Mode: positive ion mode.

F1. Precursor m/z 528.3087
- M (5-20%): 149.099; 133.085; 125.001 [C2H6O4P+]; 122.892; 121.102 [C9H13+]; 119.085 [C9H11+]; 114.097; 105.071 [C8H9+]; 104.108 [C5H14NO+]; 93.071; 91.056
- S (20-50%): 388.292; 184.073 [C5H15NO4P+]
- Vs (50-100%): 387.291 [C25H39O3+ (loss of C2H8NO4P)]
Assignment: Ion formula C27H47NO7P+; adduct and structure open. Likely class: Glycerophospholipids. (p = 0.95). RT 6.6 min.

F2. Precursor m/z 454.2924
- W (0-5%): 155.011 [C3H8O5P+]
- M (5-20%): 282.279 [C18H36NO+ (loss of C3H9O6P)]; 184.074 [C5H15NO4P+]
- S (20-50%): 314.278
- Vs (50-100%): 313.274 [C19H37O3+ (loss of C2H8NO4P)]
Assignment: Ion formula C21H45NO7P+; adduct and structure open. Likely class: Glycerophospholipids. (p = 1.00). RT 6.5 min.

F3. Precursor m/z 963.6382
- W (0-5%): 184.074
- M (5-20%): 484.334; 465.317; 464.315 [C23H47NO6P+]; 421.270 [C23H37N2O5+]; 342.311
- S (20-50%): 483.327
- Vs (50-100%): 482.325 [C23H49NO7P+]; 341.306 [C21H41O3+]
Assignment: Ion formula C46H97N2O14P2+; adduct and structure open. Likely class: Glycerophospholipids. (p = 0.95). RT 7.3 min.

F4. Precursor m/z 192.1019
- M (5-20%): 181.065; 151.097; 149.062; 135.043; 127.966; 121.090; 108.080; 107.049 [C7H7O+ (loss of C4H7NO)]; 106.065 [C7H8N+ (loss of C4H6O2)]; 98.976
- S (20-50%): 149.082
- Vs (50-100%): 192.101 [precursor]; 150.091 [C9H12NO+ (loss of C2H2O)]; 134.060 [C8H8NO+ (loss of C3H6O)]
Assignment: Ion formula C11H14NO2+; adduct and structure open. Likely class: Pyridines and derivatives. (p = 1.00). RT 3.0 min.

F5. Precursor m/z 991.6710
- W (0-5%): 498.346
- M (5-20%): 478.328; 104.108 [C5H14NO+]
- S (20-50%): 991.669 [precursor]; 497.343; 184.073 [C5H15NO4P+]
- Vs (50-100%): 496.340
Assignment: Ion formula C48H101N2O14P2+; adduct and structure open. Likely class: Glycerophospholipids. (p = 0.98). RT 6.6 min.

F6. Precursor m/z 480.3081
- M (5-20%): 341.296; 340.294; 309.305; 308.293; 265.250; 139.111 [C9H15O+]; 123.117 [C9H15+]; 121.101 [C9H13+]; 109.103; 97.104; 95.087; 79.057
- S (20-50%): 184.075
- Vs (50-100%): 339.291 [C21H39O3+ (loss of C2H8NO4P)]
Assignment: Ion formula C23H47NO7P+; adduct and structure open. Likely class: Glycerophospholipids. (p = 0.99). RT 6.7 min.

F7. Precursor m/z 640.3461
- M (5-20%): 640.338; 604.329 [C29H51NO10P+ (loss of 2 H2O)]; 586.312; 538.270; 294.076 [C17H12NO4+]; 206.105; 170.082 [C8H12NO3+]; 140.071 [C7H10NO2+]; 134.064
- S (20-50%): 556.304 [C28H47NO8P+ (loss of CH8O4)]; 338.279; 188.091; 152.069
- Vs (50-100%): 337.276
Assignment: Ion C29H55NO12P+, likely [M+H]+ of C29H54NO12P; structure open. Likely class: Glycerophospholipids. (p = 0.93). RT 6.1 min.
Ranked candidates for C29H54NO12P [M+H]+: 44% CCCCCC=CCC=CCCCCCCCC(=O)OCC(O)COP(=O)(O)OCCNCC1(O)OCC(O)C(O)C1O | 27% CCCCCC=CCC=CCCCCCCCC(=O)OC(CO)COP(=O)(O)OCCNCC1(O)OCC(O)C(O)C1O | 6% Hexosyl LPE 18:2, CCCCCC=CCC=CCCCCCCCC(=O)OC(CO)COP(=O)(O)OCCNC1OC(CO)C(O)C(O)C1O | 23% none of these

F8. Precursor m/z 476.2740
- W (0-5%): 353.270; 251.050; 184.071
- M (5-20%): 476.277 [precursor]; 415.223 [C19H37NaO6P+ (loss of C2H7NO)]; 314.278; 195.004 [C3H9NaO6P+]; 176.991; 120.966
- S (20-50%): 434.236; 313.273 [C19H37O3+ (loss of C2H7NNaO4P)]
- Vs (50-100%): 433.233 [C19H39NaO7P+ (loss of C2H5N)]
Assignment: Level 3: C21H44NO7P | [M+Na]+ | LPE 16:0 or isomer. The spectrum gives chain length, not branching or attachment site. (lysophosphatidylethanolamine). RT 6.6 min.

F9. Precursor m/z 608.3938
- M (5-20%): 608.396 [precursor]; 591.387; 525.894; 469.383; 239.240; 229.145 [C12H21O4+]; 198.148; 155.107 [C9H15O2+]; 109.102 [C8H13+]; 95.085; 85.101 [C6H13+]
- S (20-50%): 468.379; 184.074 [C5H15NO4P+]
- Vs (50-100%): 467.373 [C28H51O5+ (loss of C2H8NO4P)]
Assignment: Ion formula C30H59NO9P+; adduct and structure open. Likely class: Glycerophospholipids. (p = 1.00). RT 7.8 min.

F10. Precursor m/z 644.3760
- M (5-20%): 608.356 [C29H55NO10P+ (loss of 2 H2O)]; 590.345 [C29H53NO9P+ (loss of 3 H2O)]; 561.338; 542.326 [C28H49NO7P+ (loss of CH10O5)]; 294.074 [C10H17NO7P+]; 220.038 [C7H11NO5P+]; 206.101; 140.071 [C7H10NO2+]; 122.060 [C7H8NO+]
- S (20-50%): 560.335 [C28H51NO8P+ (loss of CH8O4)]; 342.309; 188.091 [C8H14NO4+]; 152.071 [C8H10NO2+]
- Vs (50-100%): 341.305 [C21H41O3+]
Assignment: Ion C29H59NO12P+, likely [M+H]+ of C29H58NO12P; structure open. Likely class: Glycerophospholipids. (p = 0.95). RT 6.9 min.
Ranked candidates for C29H58NO12P [M+H]+: 32% CCCCCCCCCCCCCCCCCC(=O)OCC(O)COP(=O)(O)OCCNCC1(O)OCC(O)C(O)C1O | 17% CCCCCCCCCCCCCCCCCC(=O)OC(CO)COP(=O)(O)OCCNCC1(O)OCC(O)C(O)C1O | 51% none of these

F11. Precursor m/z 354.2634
- M (5-20%): 312.252; 242.141; 224.127; 206.120; 201.134; 196.134 [C11H18NO2+ (loss of C9H18O2)]; 183.120; 183.102 [C10H15O3+ (loss of C10H21NO)]; 164.107 [C10H14NO+ (loss of C10H22O3)]; 154.123 [C9H16NO+]; 136.116
- S (20-50%): 137.097 [C9H13O+]
- Vs (50-100%): 200.129 [C10H18NO3+ (loss of C10H18O)]; 182.117 [C10H16NO2+ (loss of C10H20O2)]
Assignment: Ion formula C20H36NO4+; adduct and structure open. (p = 1.00). RT 6.8 min.

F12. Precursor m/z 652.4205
- W (0-5%): 652.430; 214.146; 172.107; 125.097 [C8H13O+]; 104.111; 86.097 [C5H12N+]
- M (5-20%): 650.443; 512.405; 267.268 [C18H35O+]; 227.128 [C12H19O4+]; 185.077; 171.102 [C9H15O3+]
- Vs (50-100%): 511.400 [C30H55O6+ (loss of C2H8NO4P)]; 184.073 [C5H15NO4P+]
Assignment: Ion formula C32H63NO10P+; adduct and structure open. Likely class: Glycerophospholipids. (p = 0.97). RT 8.0 min.

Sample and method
Mass spectrometer: impact
Run type: medium control
Setting: static 24-well plate, 37 C
Medium: Romling artificial sputum medium
Time: 72 h
Project: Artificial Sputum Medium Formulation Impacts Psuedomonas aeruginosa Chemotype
